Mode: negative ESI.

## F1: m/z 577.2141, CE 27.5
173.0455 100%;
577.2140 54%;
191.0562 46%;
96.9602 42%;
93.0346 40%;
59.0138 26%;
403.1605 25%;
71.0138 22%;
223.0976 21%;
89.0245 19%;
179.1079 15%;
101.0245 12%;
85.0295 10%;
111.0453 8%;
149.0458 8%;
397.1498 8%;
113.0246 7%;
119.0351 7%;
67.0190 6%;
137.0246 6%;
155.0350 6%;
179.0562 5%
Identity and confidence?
Composition C25H37O15-; not identified further.
Fragment ions: 59.0138 = C2H3O2-; 67.0190 = C4H3O-; 71.0138 = C3H3O2-; 85.0295 = C4H5O2-; 89.0245 = C3H5O3-; 93.0346 = C6H5O-; 101.0245 = C4H5O3-; 111.0453 = C6H7O2-; 113.0246 = C5H5O3-; 119.0351 = C4H7O4-; 137.0246 = C7H5O3-; 149.0458 = C5H9O5-; 155.0350 = C7H7O4-; 173.0455 = C7H9O5-; 179.0562 = C6H11O6-; 179.1079 = C11H15O2-; 191.0562 = C7H11O6-; 223.0976 = C12H15O4-; 577.2140 = precursor

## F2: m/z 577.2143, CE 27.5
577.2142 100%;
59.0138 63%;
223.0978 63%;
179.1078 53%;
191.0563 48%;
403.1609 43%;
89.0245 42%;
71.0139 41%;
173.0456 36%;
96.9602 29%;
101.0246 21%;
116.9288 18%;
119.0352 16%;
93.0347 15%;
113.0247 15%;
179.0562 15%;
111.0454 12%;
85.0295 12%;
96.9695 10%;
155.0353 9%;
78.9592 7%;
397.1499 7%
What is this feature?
C25H37O15-; most likely C25H38O15 as [M-H]-. No structure assigned.
Fragment ions: 59.0138 = C2H3O2-; 71.0139 = C3H3O2-; 85.0295 = C4H5O2-; 89.0245 = C3H5O3-; 93.0347 = C6H5O-; 101.0246 = C4H5O3-; 111.0454 = C6H7O2-; 113.0247 = C5H5O3-; 119.0352 = C4H7O4-; 155.0353 = C7H7O4-; 173.0456 = C7H9O5-; 179.0562 = C6H11O6-; 179.1078 = C11H15O2-; 191.0563 = C7H11O6-; 223.0978 = C12H15O4-; 403.1609 = C18H27O10- loss of C7H10O5; 577.2142 = precursor

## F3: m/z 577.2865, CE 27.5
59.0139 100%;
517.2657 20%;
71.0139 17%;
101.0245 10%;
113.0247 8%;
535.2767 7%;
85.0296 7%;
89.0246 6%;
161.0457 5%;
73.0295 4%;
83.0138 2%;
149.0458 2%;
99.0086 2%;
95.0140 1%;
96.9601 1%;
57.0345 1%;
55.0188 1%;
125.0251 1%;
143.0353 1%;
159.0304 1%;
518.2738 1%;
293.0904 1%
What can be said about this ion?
Composition C27H45O13-; not identified further. Likely class: Prenol lipids.
Fragment ions: 59.0139 = C2H3O2-; 71.0139 = C3H3O2-; 85.0296 = C4H5O2-; 89.0246 = C3H5O3-; 101.0245 = C4H5O3-; 113.0247 = C5H5O3-; 161.0457 = C6H9O5-; 517.2657 = C25H41O11- loss of C2H4O2; 535.2767 = C25H43O12- loss of C2H2O

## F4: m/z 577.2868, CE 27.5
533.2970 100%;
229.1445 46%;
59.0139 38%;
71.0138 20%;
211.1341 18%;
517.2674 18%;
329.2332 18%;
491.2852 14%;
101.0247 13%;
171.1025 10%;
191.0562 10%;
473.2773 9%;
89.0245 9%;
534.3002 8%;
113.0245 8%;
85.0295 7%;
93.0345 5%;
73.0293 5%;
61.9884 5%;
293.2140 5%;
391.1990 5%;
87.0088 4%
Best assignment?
Composition C27H45O13-; not identified further.
Fragment ions: 59.0139 = C2H3O2-; 71.0138 = C3H3O2-; 73.0293 = C3H5O2-; 85.0295 = C4H5O2-; 87.0088 = C3H3O3-; 89.0245 = C3H5O3-; 93.0345 = C6H5O-; 101.0247 = C4H5O3-; 113.0245 = C5H5O3-; 171.1025 = C9H15O3-; 191.0562 = C7H11O6-; 211.1341 = C12H19O3-; 229.1445 = C12H21O4-; 329.2332 = C18H33O5-; 391.1990 = C18H31O9- loss of C9H14O4; 473.2773 = C24H41O9- loss of C3H4O4; 517.2674 = C25H41O11- loss of C2H4O2; 533.2970 = C26H45O11- loss of CO2

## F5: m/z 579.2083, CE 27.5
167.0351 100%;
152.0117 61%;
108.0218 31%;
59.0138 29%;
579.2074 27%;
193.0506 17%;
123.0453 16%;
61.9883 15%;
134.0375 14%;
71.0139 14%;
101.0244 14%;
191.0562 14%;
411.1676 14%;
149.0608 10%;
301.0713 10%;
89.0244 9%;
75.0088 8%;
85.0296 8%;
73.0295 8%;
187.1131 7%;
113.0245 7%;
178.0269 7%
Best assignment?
Composition C28H35O13-; not identified further.
Fragment ions: 59.0138 = C2H3O2-; 71.0139 = C3H3O2-; 73.0295 = C3H5O2-; 75.0088 = C2H3O3-; 85.0296 = C4H5O2-; 89.0244 = C3H5O3-; 101.0244 = C4H5O3-; 108.0218 = C6H4O2-•; 113.0245 = C5H5O3-; 123.0453 = C7H7O2-; 134.0375 = C8H6O2-•; 149.0608 = C9H9O2-; 152.0117 = C7H4O4-•; 167.0351 = C8H7O4-; 187.1131 = C13H15O-; 191.0562 = C7H11O6-; 193.0506 = C10H9O4-; 411.1676 = C20H27O9- loss of C8H8O4; 579.2074 = precursor

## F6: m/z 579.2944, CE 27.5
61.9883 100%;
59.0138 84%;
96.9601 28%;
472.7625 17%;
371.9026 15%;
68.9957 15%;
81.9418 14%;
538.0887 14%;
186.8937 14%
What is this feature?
Not annotated.

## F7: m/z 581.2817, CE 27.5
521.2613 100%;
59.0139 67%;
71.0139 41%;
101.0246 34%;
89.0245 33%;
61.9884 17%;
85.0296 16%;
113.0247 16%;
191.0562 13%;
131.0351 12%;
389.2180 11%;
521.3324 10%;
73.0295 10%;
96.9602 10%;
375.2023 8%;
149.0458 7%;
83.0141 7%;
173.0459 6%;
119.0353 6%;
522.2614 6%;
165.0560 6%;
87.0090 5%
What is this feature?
Composition C26H45O14-; not identified further.
Fragment ions: 59.0139 = C2H3O2-; 71.0139 = C3H3O2-; 73.0295 = C3H5O2-; 83.0141 = C4H3O2-; 85.0296 = C4H5O2-; 87.0090 = C3H3O3-; 89.0245 = C3H5O3-; 101.0246 = C4H5O3-; 113.0247 = C5H5O3-; 119.0353 = C4H7O4-; 131.0351 = C5H7O4-; 149.0458 = C5H9O5-; 165.0560 = C9H9O3-; 173.0459 = C7H9O5-; 191.0562 = C7H11O6-; 375.2023 = C18H31O8-; 389.2180 = C19H33O8- loss of C7H12O6; 521.2613 = C24H41O12- loss of C2H4O2

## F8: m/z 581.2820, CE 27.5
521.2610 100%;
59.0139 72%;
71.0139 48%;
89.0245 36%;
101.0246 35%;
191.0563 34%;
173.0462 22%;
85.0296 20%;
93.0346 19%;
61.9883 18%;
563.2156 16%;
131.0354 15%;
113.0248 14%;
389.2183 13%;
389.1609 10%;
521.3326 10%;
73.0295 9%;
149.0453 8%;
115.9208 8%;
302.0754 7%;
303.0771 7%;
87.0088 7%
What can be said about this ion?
Composition C26H45O14-; not identified further.
Fragment ions: 59.0139 = C2H3O2-; 71.0139 = C3H3O2-; 73.0295 = C3H5O2-; 85.0296 = C4H5O2-; 87.0088 = C3H3O3-; 89.0245 = C3H5O3-; 93.0346 = C6H5O-; 101.0246 = C4H5O3-; 113.0248 = C5H5O3-; 131.0354 = C5H7O4-; 149.0453 = C5H9O5-; 173.0462 = C7H9O5-; 191.0563 = C7H11O6-; 389.2183 = C19H33O8- loss of C7H12O6; 521.2610 = C24H41O12- loss of C2H4O2

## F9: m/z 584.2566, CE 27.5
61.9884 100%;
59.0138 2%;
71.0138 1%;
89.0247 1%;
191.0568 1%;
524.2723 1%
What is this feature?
Precursor ion composition C24H42NO15-; no structure assigned.

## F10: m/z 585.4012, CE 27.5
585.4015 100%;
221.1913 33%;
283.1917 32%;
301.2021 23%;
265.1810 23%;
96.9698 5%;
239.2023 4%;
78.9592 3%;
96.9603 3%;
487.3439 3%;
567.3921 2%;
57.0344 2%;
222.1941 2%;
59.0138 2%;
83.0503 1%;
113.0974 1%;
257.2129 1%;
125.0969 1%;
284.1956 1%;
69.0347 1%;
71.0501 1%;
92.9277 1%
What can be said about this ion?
Precursor ion composition C32H57O9-; no structure assigned.
Fragment ions: 57.0344 = C3H5O-; 59.0138 = C2H3O2-; 83.0503 = C5H7O-; 221.1913 = C15H25O-; 239.2023 = C15H27O2-; 265.1810 = C16H25O3-; 283.1917 = C16H27O4-; 301.2021 = C16H29O5-; 487.3439 = C30H47O5- loss of C2H10O4; 567.3921 = C32H55O8- loss of H2O; 585.4015 = precursor

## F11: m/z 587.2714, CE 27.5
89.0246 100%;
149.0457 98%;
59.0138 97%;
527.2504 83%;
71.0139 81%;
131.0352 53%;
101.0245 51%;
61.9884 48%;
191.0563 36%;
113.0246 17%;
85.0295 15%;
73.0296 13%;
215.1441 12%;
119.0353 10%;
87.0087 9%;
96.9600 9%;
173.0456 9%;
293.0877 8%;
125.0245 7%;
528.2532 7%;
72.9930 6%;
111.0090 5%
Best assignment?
Composition C28H43O13-; not identified further. Likely class: Prenol lipids.
Fragment ions: 59.0138 = C2H3O2-; 71.0139 = C3H3O2-; 72.9930 = C2HO3-; 73.0296 = C3H5O2-; 85.0295 = C4H5O2-; 87.0087 = C3H3O3-; 89.0246 = C3H5O3-; 101.0245 = C4H5O3-; 111.0090 = C5H3O3-; 113.0246 = C5H5O3-; 119.0353 = C4H7O4-; 125.0245 = C6H5O3-; 131.0352 = C5H7O4-; 149.0457 = C5H9O5-; 173.0456 = C7H9O5-; 191.0563 = C7H11O6-; 215.1441 = C15H19O-; 293.0877 = C11H17O9-; 527.2504 = C26H39O11- loss of C2H4O2

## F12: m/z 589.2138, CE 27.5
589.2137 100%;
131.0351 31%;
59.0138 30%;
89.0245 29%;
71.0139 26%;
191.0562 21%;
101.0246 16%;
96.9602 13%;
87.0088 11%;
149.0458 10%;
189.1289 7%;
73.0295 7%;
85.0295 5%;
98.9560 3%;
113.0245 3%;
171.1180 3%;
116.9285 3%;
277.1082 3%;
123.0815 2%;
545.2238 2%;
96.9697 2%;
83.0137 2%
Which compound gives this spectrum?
Tentative composition C26H37O15-.
Fragment ions: 59.0138 = C2H3O2-; 71.0139 = C3H3O2-; 73.0295 = C3H5O2-; 83.0137 = C4H3O2-; 85.0295 = C4H5O2-; 87.0088 = C3H3O3-; 89.0245 = C3H5O3-; 101.0246 = C4H5O3-; 113.0245 = C5H5O3-; 123.0815 = C8H11O-; 131.0351 = C5H7O4-; 149.0458 = C5H9O5-; 171.1180 = C13H15-; 189.1289 = C13H17O-; 191.0562 = C7H11O6-; 277.1082 = C15H17O5-; 545.2238 = C25H37O13- loss of CO2; 589.2137 = precursor

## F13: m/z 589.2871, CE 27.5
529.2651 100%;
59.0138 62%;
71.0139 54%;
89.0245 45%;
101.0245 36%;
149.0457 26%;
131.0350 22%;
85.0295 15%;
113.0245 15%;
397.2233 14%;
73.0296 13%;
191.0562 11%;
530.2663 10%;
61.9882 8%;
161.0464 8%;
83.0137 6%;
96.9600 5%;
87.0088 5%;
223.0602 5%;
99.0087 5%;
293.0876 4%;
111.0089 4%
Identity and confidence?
Composition C28H45O13-; not identified further.
Fragment ions: 59.0138 = C2H3O2-; 71.0139 = C3H3O2-; 73.0296 = C3H5O2-; 83.0137 = C4H3O2-; 85.0295 = C4H5O2-; 87.0088 = C3H3O3-; 89.0245 = C3H5O3-; 99.0087 = C4H3O3-; 101.0245 = C4H5O3-; 113.0245 = C5H5O3-; 131.0350 = C5H7O4-; 149.0457 = C5H9O5-; 161.0464 = C6H9O5-; 191.0562 = C7H11O6-; 397.2233 = C21H33O7- loss of C7H12O6; 529.2651 = C26H41O11- loss of C2H4O2

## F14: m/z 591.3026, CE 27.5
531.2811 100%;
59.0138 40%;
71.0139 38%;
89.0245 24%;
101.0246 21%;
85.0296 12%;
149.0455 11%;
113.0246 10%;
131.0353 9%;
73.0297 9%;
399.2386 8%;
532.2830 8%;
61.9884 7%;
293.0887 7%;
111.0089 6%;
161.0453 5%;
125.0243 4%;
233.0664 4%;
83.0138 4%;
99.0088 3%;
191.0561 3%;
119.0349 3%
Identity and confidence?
Composition C28H47O13-; not identified further.
Fragment ions: 59.0138 = C2H3O2-; 71.0139 = C3H3O2-; 73.0297 = C3H5O2-; 83.0138 = C4H3O2-; 85.0296 = C4H5O2-; 89.0245 = C3H5O3-; 101.0246 = C4H5O3-; 111.0089 = C5H3O3-; 113.0246 = C5H5O3-; 125.0243 = C6H5O3-; 131.0353 = C5H7O4-; 149.0455 = C5H9O5-; 161.0453 = C6H9O5-; 233.0664 = C9H13O7-; 293.0887 = C11H17O9-; 399.2386 = C21H35O7- loss of C7H12O6; 531.2811 = C26H43O11- loss of C2H4O2

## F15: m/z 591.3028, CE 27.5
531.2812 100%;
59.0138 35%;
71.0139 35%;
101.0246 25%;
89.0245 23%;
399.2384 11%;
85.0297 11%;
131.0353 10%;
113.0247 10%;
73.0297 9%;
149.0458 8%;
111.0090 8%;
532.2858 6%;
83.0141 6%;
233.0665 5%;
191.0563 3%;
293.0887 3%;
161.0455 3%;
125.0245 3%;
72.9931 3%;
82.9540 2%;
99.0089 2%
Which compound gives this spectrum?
Tentative composition C28H47O13-.
Fragment ions: 59.0138 = C2H3O2-; 71.0139 = C3H3O2-; 73.0297 = C3H5O2-; 83.0141 = C4H3O2-; 85.0297 = C4H5O2-; 89.0245 = C3H5O3-; 101.0246 = C4H5O3-; 111.0090 = C5H3O3-; 113.0247 = C5H5O3-; 131.0353 = C5H7O4-; 149.0458 = C5H9O5-; 233.0665 = C9H13O7-; 531.2812 = C26H43O11- loss of C2H4O2

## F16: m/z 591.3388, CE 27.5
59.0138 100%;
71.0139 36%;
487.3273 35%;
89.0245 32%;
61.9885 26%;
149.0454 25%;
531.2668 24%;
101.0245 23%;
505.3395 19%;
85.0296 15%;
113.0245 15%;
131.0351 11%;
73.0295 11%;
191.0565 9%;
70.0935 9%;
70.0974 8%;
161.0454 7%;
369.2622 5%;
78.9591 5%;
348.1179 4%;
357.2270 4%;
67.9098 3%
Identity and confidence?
Composition C29H51O12-; not identified further.
Fragment ions: 59.0138 = C2H3O2-; 71.0139 = C3H3O2-; 73.0295 = C3H5O2-; 85.0296 = C4H5O2-; 89.0245 = C3H5O3-; 101.0245 = C4H5O3-; 113.0245 = C5H5O3-; 131.0351 = C5H7O4-; 149.0454 = C5H9O5-; 161.0454 = C6H9O5-; 191.0565 = C7H11O6-; 487.3273 = C26H47O8- loss of C3H4O4; 505.3395 = C26H49O9- loss of C3H2O3

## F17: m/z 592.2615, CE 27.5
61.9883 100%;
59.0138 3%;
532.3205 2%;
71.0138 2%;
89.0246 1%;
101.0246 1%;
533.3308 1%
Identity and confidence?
Formula only (level 4): ion C26H42NO14-; adduct uncertain.

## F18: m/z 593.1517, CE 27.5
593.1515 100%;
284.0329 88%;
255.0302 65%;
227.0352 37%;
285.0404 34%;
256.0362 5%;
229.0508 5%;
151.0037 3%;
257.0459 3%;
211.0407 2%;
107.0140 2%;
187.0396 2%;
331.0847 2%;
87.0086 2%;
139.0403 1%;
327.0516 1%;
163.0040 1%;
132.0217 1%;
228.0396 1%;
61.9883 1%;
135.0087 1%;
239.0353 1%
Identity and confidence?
[M-H]- of kaempferol-3-O-rutinoside (C27H30O15); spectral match. CC1OC(OCC2OC(Oc3c(-c4ccc(O)cc4)oc4cc(O)cc(O)c4c3=O)C(O)C(O)C2O)C(O)C(O)C1O Alternative with the same formula: Kaempferol-3-O-glucosyl(1-2)rhamnoside (CC1OC(Oc2c(-c3ccc(O)cc3)oc3cc(O)cc(O)c3c2=O)C(OC2OC(CO)C(O)C(O)C2O)C(O)C1O). Belongs to Phenylpropanoids and polyketides > Flavonoids. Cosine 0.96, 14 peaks.
Fragment ions: 187.0396 = C11H7O3-; 211.0407 = C13H7O3-; 227.0352 = C13H7O4-; 229.0508 = C13H9O4-; 257.0459 = C14H9O5-; 284.0329 = C15H8O6-•; 285.0404 = C15H9O6-; 593.1515 = precursor

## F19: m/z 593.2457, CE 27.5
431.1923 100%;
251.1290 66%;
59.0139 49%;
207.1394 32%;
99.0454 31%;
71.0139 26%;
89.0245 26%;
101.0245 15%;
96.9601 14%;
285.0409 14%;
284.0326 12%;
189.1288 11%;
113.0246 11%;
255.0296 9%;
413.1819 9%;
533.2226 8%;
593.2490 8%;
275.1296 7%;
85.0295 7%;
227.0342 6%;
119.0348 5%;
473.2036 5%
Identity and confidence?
C26H41O15-; most likely C26H42O15 as [M-H]-. No structure assigned.
Fragment ions: 59.0139 = C2H3O2-; 71.0139 = C3H3O2-; 85.0295 = C4H5O2-; 89.0245 = C3H5O3-; 99.0454 = C5H7O2-; 101.0245 = C4H5O3-; 113.0246 = C5H5O3-; 119.0348 = C4H7O4-; 189.1288 = C13H17O-; 207.1394 = C13H19O2-; 251.1290 = C14H19O4-; 275.1296 = C16H19O4-; 284.0326 = C15H8O6-•; 285.0409 = C15H9O6-; 413.1819 = C20H29O9- loss of C6H12O6; 431.1923 = C20H31O10- loss of C6H10O5; 473.2036 = C22H33O11- loss of C4H8O4; 593.2490 = precursor

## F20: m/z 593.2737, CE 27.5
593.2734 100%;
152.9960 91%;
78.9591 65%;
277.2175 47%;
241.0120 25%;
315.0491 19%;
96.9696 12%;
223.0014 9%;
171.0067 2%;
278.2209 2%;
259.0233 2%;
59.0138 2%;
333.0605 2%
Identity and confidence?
Level 3: LPI 18:3 | C27H47O12P | [M-H]-. The chain is known only by its carbons and double bonds.
Fragment ions: 78.9591 = O3P-; 96.9696 = H2O4P-; 152.9960 = C3H6O5P-; 223.0014 = C6H8O7P-; 241.0120 = C6H10O8P-; 277.2175 = C18H29O2-; 315.0491 = C9H16O10P-; 593.2734 = precursor

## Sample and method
Study organism: Ilex latifolia
Mass spectrometer: Q Exactive
Project: Reference metabolome of Ilex latifolia, several tissues, redundant spectra removed
